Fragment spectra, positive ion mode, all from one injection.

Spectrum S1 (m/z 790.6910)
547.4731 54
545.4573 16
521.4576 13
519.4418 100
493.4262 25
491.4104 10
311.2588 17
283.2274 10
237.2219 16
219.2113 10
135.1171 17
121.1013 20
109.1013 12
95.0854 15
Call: [M+NH4]+ of TG 46:3, C49H88O6 (rule-based lipid annotation). Eluted at 26.3 min.
Fragment ions: m/z 95.0854 C7H11+; m/z 109.1013 C8H13+; m/z 121.1013 C9H13+; m/z 135.1171 C10H15+; m/z 219.2113 C16H27+; m/z 237.2219 C16H29O+; m/z 283.2274 C17H31O3+; m/z 311.2588 C19H35O3+; m/z 491.4104 C31H55O4+; m/z 493.4262 C31H57O4+; m/z 519.4418 C33H59O4+; m/z 521.4576 C33H61O4+; m/z 545.4573 C35H61O4+; m/z 547.4731 C35H63O4+

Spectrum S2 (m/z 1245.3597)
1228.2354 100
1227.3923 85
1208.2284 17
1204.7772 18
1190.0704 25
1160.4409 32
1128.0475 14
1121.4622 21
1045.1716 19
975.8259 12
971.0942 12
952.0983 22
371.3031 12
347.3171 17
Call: No confident match or formula. Eluted at 26.0 min.

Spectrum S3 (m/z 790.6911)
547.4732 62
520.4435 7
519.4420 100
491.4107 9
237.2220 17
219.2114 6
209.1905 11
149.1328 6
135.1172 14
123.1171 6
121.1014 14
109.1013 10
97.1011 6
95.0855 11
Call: Level 3: TG 46:3 | C49H88O6 | [M+NH4]+. Eluted at 26.1 min.
Fragment ions: m/z 95.0855 C7H11+; m/z 97.1011 C7H13+; m/z 109.1013 C8H13+; m/z 121.1014 C9H13+; m/z 123.1171 C9H15+; m/z 135.1172 C10H15+; m/z 149.1328 C11H17+; m/z 209.1905 C14H25O+; m/z 219.2114 C16H27+; m/z 237.2220 C16H29O+; m/z 491.4107 C31H55O4+; m/z 519.4420 C33H59O4+; m/z 547.4732 C35H63O4+

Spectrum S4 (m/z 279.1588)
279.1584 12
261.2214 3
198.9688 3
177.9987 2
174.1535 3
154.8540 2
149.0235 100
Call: Likely formula C16H22O4 ([M+H]+, ion C16H23O4+). Class: Benzene and substituted derivatives. Confidence 0.91. Eluted at 26.1 min.
Fragment ions: m/z 149.0235 C8H5O3+; m/z 279.1584 precursor
Chance of each structure for C16H22O4 [M+H]+: 29% Dibutyl phthalate, CCCCOC(=O)c1ccccc1C(=O)OCCCC; 8% Diisobutyl phthalate, CC(C)COC(=O)c1ccccc1C(=O)OCC(C)C; 7% Octyl hydrogen phthalate, CCCCCCCCOC(=O)c1ccccc1C(=O)O; 56% other

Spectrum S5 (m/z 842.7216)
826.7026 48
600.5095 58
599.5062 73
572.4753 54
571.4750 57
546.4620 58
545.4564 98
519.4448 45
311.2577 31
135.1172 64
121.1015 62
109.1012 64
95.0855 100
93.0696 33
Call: Level 3: TG 50:5 | C53H92O6 | [M+NH4]+. Eluted at 26.4 min.
Fragment ions: m/z 93.0696 C7H9+; m/z 95.0855 C7H11+; m/z 109.1012 C8H13+; m/z 121.1015 C9H13+; m/z 135.1172 C10H15+; m/z 311.2577 C19H35O3+; m/z 545.4564 C35H61O4+; m/z 599.5062 C39H67O4+; m/z 826.7026 C53H94O6+•

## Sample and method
Species: Homo sapiens
Mass spectrometer: LTQ Orbitrap Velos
Study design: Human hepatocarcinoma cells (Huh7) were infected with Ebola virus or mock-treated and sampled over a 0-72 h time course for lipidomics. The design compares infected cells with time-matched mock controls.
Sample: method: lipidomics LC-MS/MS positive mode, LTQ Orbitrap Velos; time: 24 h; extract: chloroform/methanol lipid phase (MPLEx); treatment: mock infection (no virus); material: hepatocarcinoma cell line cells
Study: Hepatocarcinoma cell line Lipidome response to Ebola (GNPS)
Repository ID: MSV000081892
